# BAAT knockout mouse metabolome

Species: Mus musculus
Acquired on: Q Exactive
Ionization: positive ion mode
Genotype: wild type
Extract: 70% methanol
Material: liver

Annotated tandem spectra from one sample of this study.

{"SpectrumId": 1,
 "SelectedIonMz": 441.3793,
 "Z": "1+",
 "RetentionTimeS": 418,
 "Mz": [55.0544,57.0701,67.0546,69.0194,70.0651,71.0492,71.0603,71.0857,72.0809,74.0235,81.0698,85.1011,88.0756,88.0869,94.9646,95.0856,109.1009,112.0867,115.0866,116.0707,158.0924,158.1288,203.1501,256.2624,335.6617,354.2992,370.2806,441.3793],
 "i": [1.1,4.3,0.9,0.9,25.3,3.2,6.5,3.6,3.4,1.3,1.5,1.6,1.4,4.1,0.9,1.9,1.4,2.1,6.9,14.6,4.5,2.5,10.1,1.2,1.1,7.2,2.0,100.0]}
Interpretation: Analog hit: C16:0 N-Acyl Arginine | CCCCCCCCCCCCCCCC(=O)NC(CCCN=C(N)N)C(=O)O | [M+H]+ | delta +28.0313 | +C2H4. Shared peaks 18, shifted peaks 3. Formula C24H48N4O3, [M+H]+. The link is tentative.
Fragment ions: 441.3793: C24H49N4O3+ precursor; 354.2992: C21H40NO3+ (loss of C3H9N3); 256.2624: C16H34NO+ (loss of C8H15N3O2); 203.1501: C8H19N4O2+; 158.1288: C7H16N3O+; 158.0924: C6H12N3O2+; 116.0707: C5H10NO2+; 115.0866: C5H11N2O+; 112.0867: C5H10N3+; 109.1009: C8H13+; 95.0856: C7H11+; 88.0869: C3H10N3+; 88.0756: C4H10NO+; 85.1011: C6H13+; 81.0698: C6H9+; 74.0235: C2H4NO2+; 72.0809: C4H10N+; 71.0857: C5H11+; 71.0492: C4H7O+; 70.0651: C4H8N+; 67.0546: C5H7+; 57.0701: C4H9+

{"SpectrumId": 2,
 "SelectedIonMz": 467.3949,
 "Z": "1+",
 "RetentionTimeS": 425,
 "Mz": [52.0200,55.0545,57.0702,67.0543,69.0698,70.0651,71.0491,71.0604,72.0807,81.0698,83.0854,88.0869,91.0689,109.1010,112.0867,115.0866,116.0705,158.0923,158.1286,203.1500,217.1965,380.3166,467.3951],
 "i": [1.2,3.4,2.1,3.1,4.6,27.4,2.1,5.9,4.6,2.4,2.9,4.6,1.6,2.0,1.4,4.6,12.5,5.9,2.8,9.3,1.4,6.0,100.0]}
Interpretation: Level 3: related to the [M+NH4]+ ion of His-C18:0, CCCCCCCCCCCCCCCCCC(=O)NC(Cc1ncc[nH]1)C(=O)O, with +C2H4 (+28.0313 Da). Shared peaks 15, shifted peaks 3. That gives C26H47N3O3 ([M+NH4]+). Reads as C2H4 more (chain two carbons longer, or two methyls). The scaffold is a hypothesis.
Fragment ions: 467.3951: C26H51N4O3+ precursor; 380.3166: C23H42NO3+ (loss of C3H9N3); 203.1500: C8H19N4O2+; 158.1286: C7H16N3O+; 158.0923: C6H12N3O2+; 116.0705: C5H10NO2+; 115.0866: C5H11N2O+; 112.0867: C5H10N3+; 109.1010: C8H13+; 88.0869: C3H10N3+; 83.0854: C6H11+; 81.0698: C6H9+; 72.0807: C4H10N+; 71.0491: C4H7O+; 70.0651: C4H8N+; 69.0698: C5H9+; 67.0543: C5H7+; 57.0702: C4H9+; 55.0545: C4H7+

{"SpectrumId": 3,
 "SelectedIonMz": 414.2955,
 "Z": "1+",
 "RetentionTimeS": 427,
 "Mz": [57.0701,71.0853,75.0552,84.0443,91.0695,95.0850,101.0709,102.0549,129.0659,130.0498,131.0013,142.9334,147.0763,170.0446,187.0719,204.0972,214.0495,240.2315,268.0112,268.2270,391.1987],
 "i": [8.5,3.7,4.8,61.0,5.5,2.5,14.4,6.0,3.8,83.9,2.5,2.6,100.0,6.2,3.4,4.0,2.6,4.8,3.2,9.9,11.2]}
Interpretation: Ion C21H40N3O5+, likely [M+H]+ of C21H39N3O5; structure open. Likely class: Carboxylic acids and derivatives. Estimated probability 0.95.
Fragment ions: 268.2270: C16H30NO2+ (loss of C5H10N2O3); 240.2315: C15H30NO+ (loss of C6H10N2O4); 204.0972: C7H14N3O4+; 170.0446: C7H8NO4+; 147.0763: C5H11N2O3+; 130.0498: C5H8NO3+; 102.0549: C4H8NO2+; 101.0709: C4H9N2O+; 84.0443: C4H6NO+; 75.0552: C2H7N2O+; 57.0701: C4H9+
Possible structures for C21H39N3O5 [M+H]+ (probability): CCCCCCCCCCCCCC(=O)NC(CCC(N)=O)C(=O)NCC(=O)O (in silico), p=0.09; CCCCCCCCCCCCCC(=O)NCC(=O)NC(CCC(N)=O)C(=O)O (in silico), p=0.08; not listed, p=0.83

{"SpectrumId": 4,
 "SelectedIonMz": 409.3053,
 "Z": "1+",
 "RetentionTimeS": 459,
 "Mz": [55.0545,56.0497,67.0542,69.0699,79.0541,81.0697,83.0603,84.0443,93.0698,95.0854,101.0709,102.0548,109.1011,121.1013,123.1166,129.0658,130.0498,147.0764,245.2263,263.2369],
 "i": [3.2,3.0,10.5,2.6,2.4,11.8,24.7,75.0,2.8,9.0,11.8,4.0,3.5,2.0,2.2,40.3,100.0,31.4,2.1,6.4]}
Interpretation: Composition C23H41N2O4+; not identified further. Likely class: Carboxylic acids and derivatives. Estimated probability 1.00.
Fragment ions: 263.2369: C18H31O+ (loss of C5H10N2O3); 147.0764: C5H11N2O3+; 130.0498: C5H8NO3+; 129.0658: C5H9N2O2+; 101.0709: C4H9N2O+; 95.0854: C7H11+; 84.0443: C4H6NO+; 83.0603: C4H7N2+; 81.0697: C6H9+; 67.0542: C5H7+

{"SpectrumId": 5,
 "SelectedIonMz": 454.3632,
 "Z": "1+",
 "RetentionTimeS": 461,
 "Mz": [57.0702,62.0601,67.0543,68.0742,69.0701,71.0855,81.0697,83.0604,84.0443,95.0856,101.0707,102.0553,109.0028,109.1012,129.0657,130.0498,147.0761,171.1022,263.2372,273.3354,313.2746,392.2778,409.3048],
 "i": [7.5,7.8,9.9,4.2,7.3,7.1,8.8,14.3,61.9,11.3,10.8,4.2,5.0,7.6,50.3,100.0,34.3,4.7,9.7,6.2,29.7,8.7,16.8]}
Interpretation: Ion C25H48N3O4+, likely [M+NH4]+ of C25H44N2O4; structure open. Estimated probability 0.90.
Fragment ions: 409.3048: C23H41N2O4+ (loss of C2H7N); 313.2746: C19H37O3+ (loss of C6H11N3O); 263.2372: C18H31O+ (loss of C7H17N3O3); 171.1022: C9H15O3+; 147.0761: C5H11N2O3+; 130.0498: C5H8NO3+; 129.0657: C5H9N2O2+; 109.1012: C8H13+; 109.0028: C4HN2O2+; 102.0553: C4H8NO2+; 101.0707: C4H9N2O+; 95.0856: C7H11+; 84.0443: C4H6NO+; 83.0604: C4H7N2+; 81.0697: C6H9+; 71.0855: C5H11+; 69.0701: C5H9+; 67.0543: C5H7+; 62.0601: C2H8NO+; 57.0702: C4H9+

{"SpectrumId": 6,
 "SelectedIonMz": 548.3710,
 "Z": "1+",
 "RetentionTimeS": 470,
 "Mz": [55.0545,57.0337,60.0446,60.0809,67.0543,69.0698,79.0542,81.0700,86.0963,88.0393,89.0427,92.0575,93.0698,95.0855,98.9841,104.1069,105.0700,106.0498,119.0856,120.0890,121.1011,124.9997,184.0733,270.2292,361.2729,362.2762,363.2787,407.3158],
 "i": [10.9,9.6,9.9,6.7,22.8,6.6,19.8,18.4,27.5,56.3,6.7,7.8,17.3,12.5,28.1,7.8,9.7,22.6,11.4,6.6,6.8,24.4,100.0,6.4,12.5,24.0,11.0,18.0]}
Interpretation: LPC 20:2, C28H54NO7P, [M+H]+; lysophosphatidylcholine by its class-specific fragments.
Fragment ions: 407.3158: C25H43O4+ (loss of C3H12NO3P); 184.0733: C5H15NO4P+; 124.9997: C2H6O4P+; 121.1011: C9H13+; 119.0856: C9H11+; 106.0498: C3H8NO3+; 105.0700: C8H9+; 104.1069: C5H14NO+; 98.9841: H4O4P+; 95.0855: C7H11+; 93.0698: C7H9+; 88.0393: C3H6NO2+; 86.0963: C5H12N+; 81.0700: C6H9+; 79.0542: C6H7+; 69.0698: C5H9+; 67.0543: C5H7+; 60.0809: C3H10N+; 60.0446: C2H6NO+; 57.0337: C3H5O+; 55.0545: C4H7+

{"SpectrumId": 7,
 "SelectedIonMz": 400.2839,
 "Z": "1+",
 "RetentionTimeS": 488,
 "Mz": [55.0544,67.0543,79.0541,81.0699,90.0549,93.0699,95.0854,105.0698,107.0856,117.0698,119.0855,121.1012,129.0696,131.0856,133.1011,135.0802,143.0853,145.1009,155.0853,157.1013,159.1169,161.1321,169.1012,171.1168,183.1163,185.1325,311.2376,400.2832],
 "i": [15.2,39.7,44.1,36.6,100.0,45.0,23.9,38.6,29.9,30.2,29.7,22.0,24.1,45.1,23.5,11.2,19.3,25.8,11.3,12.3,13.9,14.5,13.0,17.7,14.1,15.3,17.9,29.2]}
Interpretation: Composition C25H38NO3+; not identified further. Likely class: Carboxylic acids and derivatives. Estimated probability 1.00.
Fragment ions: 400.2832: C25H38NO3+ precursor; 311.2376: C22H31O+ (loss of C3H7NO2); 185.1325: C14H17+; 183.1163: C14H15+; 171.1168: C13H15+; 169.1012: C13H13+; 161.1321: C12H17+; 159.1169: C12H15+; 157.1013: C12H13+; 155.0853: C12H11+; 145.1009: C11H13+; 143.0853: C11H11+; 135.0802: C9H11O+; 133.1011: C10H13+; 131.0856: C10H11+; 129.0696: C10H9+; 121.1012: C9H13+; 119.0855: C9H11+; 117.0698: C9H9+; 107.0856: C8H11+; 105.0698: C8H9+; 95.0854: C7H11+; 93.0699: C7H9+; 90.0549: C3H8NO2+; 81.0699: C6H9+; 79.0541: C6H7+; 67.0543: C5H7+; 55.0544: C4H7+

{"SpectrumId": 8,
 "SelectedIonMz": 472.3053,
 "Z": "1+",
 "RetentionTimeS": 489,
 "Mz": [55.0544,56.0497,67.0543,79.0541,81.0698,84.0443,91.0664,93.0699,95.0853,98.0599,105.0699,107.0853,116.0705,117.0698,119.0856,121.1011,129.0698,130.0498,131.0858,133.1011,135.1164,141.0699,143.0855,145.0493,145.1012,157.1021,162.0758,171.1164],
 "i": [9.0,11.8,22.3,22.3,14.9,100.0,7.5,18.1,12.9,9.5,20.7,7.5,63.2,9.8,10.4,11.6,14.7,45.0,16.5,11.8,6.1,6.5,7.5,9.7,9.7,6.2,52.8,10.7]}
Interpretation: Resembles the [M+H]+ spectrum of FA 22:6 amide of glutamic acid (m/z 458.2901); the precursor differs by +CH2. (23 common, 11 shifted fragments) Formula C28H41NO5, [M+H]+. Most simply one more CH2 (methylated form or homolog), position undetermined. Treat the relationship as a lead only.
Fragment ions: 171.1164: C13H15+; 162.0758: C6H12NO4+; 145.1012: C11H13+; 143.0855: C11H11+; 141.0699: C11H9+; 135.1164: C10H15+; 133.1011: C10H13+; 131.0858: C10H11+; 130.0498: C5H8NO3+; 129.0698: C10H9+; 121.1011: C9H13+; 119.0856: C9H11+; 117.0698: C9H9+; 116.0705: C5H10NO2+; 107.0853: C8H11+; 105.0699: C8H9+; 98.0599: C5H8NO+; 95.0853: C7H11+; 93.0699: C7H9+; 84.0443: C4H6NO+; 81.0698: C6H9+; 79.0541: C6H7+; 67.0543: C5H7+; 56.0497: C3H6N+; 55.0544: C4H7+

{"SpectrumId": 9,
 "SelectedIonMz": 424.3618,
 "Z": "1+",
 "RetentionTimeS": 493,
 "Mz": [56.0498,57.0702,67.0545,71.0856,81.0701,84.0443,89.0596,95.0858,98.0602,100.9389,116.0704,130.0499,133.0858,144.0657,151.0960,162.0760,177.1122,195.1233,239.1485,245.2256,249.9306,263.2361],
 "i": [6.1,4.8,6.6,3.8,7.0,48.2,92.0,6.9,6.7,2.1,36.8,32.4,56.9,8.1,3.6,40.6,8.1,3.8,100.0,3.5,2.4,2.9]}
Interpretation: Composition C22H50NO6+; not identified further. Estimated probability 0.98.
Fragment ions: 239.1485: C10H23O6+ (loss of C12H27N); 162.0760: C6H12NO4+; 95.0858: C7H11+; 81.0701: C6H9+; 67.0545: C5H7+; 57.0702: C4H9+

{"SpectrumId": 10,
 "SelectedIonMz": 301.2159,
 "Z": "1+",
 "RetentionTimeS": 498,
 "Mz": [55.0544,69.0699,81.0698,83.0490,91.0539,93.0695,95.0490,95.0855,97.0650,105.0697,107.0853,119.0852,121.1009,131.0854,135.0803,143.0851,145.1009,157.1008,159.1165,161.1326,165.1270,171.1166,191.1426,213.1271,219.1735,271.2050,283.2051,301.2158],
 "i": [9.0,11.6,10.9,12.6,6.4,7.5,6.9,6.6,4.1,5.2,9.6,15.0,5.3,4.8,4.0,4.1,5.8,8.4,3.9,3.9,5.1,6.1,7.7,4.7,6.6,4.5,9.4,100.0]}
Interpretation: Composition C20H29O2+; not identified further. Estimated probability 0.99.
Fragment ions: 301.2158: C20H29O2+ precursor; 283.2051: C20H27O+ (loss of H2O); 271.2050: C19H27O+ (loss of CH2O); 219.1735: C15H23O+ (loss of C5H6O); 213.1271: C15H17O+ (loss of C5H12O); 191.1426: C13H19O+ (loss of C7H10O); 171.1166: C13H15+ (loss of C7H14O2); 165.1270: C11H17O+ (loss of C9H12O); 161.1326: C12H17+ (loss of C8H12O2); 159.1165: C12H15+ (loss of C8H14O2); 157.1008: C12H13+ (loss of C8H16O2); 145.1009: C11H13+ (loss of C9H16O2); 143.0851: C11H11+ (loss of C9H18O2); 135.0803: C9H11O+ (loss of C11H18O); 131.0854: C10H11+ (loss of C10H18O2); 121.1009: C9H13+ (loss of C11H16O2); 119.0852: C9H11+ (loss of C11H18O2); 107.0853: C8H11+ (loss of C12H18O2); 105.0697: C8H9+ (loss of C12H20O2); 97.0650: C6H9O+; 95.0855: C7H11+; 95.0490: C6H7O+; 93.0695: C7H9+; 91.0539: C7H7+; 83.0490: C5H7O+; 81.0698: C6H9+; 69.0699: C5H9+; 55.0544: C4H7+

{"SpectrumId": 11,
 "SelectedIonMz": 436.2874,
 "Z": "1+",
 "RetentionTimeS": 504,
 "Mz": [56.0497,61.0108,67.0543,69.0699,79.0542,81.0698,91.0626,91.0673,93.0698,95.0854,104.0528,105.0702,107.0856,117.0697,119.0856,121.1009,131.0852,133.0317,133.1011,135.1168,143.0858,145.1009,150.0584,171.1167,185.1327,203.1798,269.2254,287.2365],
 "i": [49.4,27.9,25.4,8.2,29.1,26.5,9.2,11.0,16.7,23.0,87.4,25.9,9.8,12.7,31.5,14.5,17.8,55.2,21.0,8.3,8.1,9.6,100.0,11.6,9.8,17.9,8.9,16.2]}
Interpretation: Ion C25H42NO3S+, likely [M+H]+ of C25H41NO3S; structure open. Likely class: Carboxylic acids and derivatives. Estimated probability 0.96.
Fragment ions: 287.2365: C20H31O+ (loss of C5H11NO2S); 269.2254: C20H29+ (loss of C5H13NO3S); 203.1798: C15H23+; 185.1327: C14H17+; 171.1167: C13H15+; 150.0584: C5H12NO2S+; 145.1009: C11H13+; 143.0858: C11H11+; 135.1168: C10H15+; 133.1011: C10H13+; 133.0317: C5H9O2S+; 131.0852: C10H11+; 121.1009: C9H13+; 119.0856: C9H11+; 117.0697: C9H9+; 107.0856: C8H11+; 105.0702: C8H9+; 104.0528: C4H10NS+; 95.0854: C7H11+; 93.0698: C7H9+; 81.0698: C6H9+; 79.0542: C6H7+; 69.0699: C5H9+; 67.0543: C5H7+; 61.0108: C2H5S+; 56.0497: C3H6N+

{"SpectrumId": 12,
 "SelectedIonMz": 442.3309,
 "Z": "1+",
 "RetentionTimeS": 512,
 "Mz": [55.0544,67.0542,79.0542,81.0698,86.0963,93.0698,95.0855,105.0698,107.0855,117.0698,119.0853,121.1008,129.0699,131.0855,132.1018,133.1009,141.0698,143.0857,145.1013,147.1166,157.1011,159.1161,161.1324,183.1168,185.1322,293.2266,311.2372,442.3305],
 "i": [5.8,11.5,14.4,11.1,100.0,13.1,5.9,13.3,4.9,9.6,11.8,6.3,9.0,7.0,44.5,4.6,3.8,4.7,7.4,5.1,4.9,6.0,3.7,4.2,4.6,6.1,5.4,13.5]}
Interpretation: Ion C28H44NO3+, likely [M+H]+ of C28H43NO3; structure open. Likely class: Carboxylic acids and derivatives. Estimated probability 0.93.
Fragment ions: 442.3305: C28H44NO3+ precursor; 311.2372: C22H31O+ (loss of C6H13NO2); 293.2266: C22H29+ (loss of C6H15NO3); 185.1322: C14H17+; 183.1168: C14H15+; 159.1161: C12H15+; 157.1011: C12H13+; 147.1166: C11H15+; 145.1013: C11H13+; 143.0857: C11H11+; 133.1009: C10H13+; 132.1018: C6H14NO2+; 131.0855: C10H11+; 129.0699: C10H9+; 121.1008: C9H13+; 119.0853: C9H11+; 117.0698: C9H9+; 107.0855: C8H11+; 105.0698: C8H9+; 95.0855: C7H11+; 93.0698: C7H9+; 86.0963: C5H12N+; 81.0698: C6H9+; 79.0542: C6H7+; 67.0542: C5H7+; 55.0544: C4H7+

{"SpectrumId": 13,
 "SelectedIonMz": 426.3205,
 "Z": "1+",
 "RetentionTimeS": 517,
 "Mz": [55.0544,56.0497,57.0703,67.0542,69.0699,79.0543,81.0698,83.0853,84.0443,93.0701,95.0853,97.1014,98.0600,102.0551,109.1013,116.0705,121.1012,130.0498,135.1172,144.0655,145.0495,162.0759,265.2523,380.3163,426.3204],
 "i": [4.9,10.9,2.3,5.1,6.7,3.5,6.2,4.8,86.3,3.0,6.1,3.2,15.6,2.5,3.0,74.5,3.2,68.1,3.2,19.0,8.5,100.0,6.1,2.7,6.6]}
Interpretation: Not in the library, but it fragments like aminoadipic-acid-C14:0 (CCCCCCCCCCCCCC(=O)NC(CCCC(=O)O)C(=O)O) offset by +54.0470 = +C4H6. 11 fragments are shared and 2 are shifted. Ion C24H44NO5+, neutral C24H43NO5.
Fragment ions: 426.3204: C24H44NO5+ precursor; 380.3163: C23H42NO3+ (loss of CH2O2); 265.2523: C18H33O+ (loss of C6H11NO4); 162.0759: C6H12NO4+; 145.0495: C6H9O4+; 144.0655: C6H10NO3+; 135.1172: C10H15+; 130.0498: C5H8NO3+; 116.0705: C5H10NO2+; 109.1013: C8H13+; 102.0551: C4H8NO2+; 98.0600: C5H8NO+; 97.1014: C7H13+; 95.0853: C7H11+; 84.0443: C4H6NO+; 83.0853: C6H11+; 81.0698: C6H9+
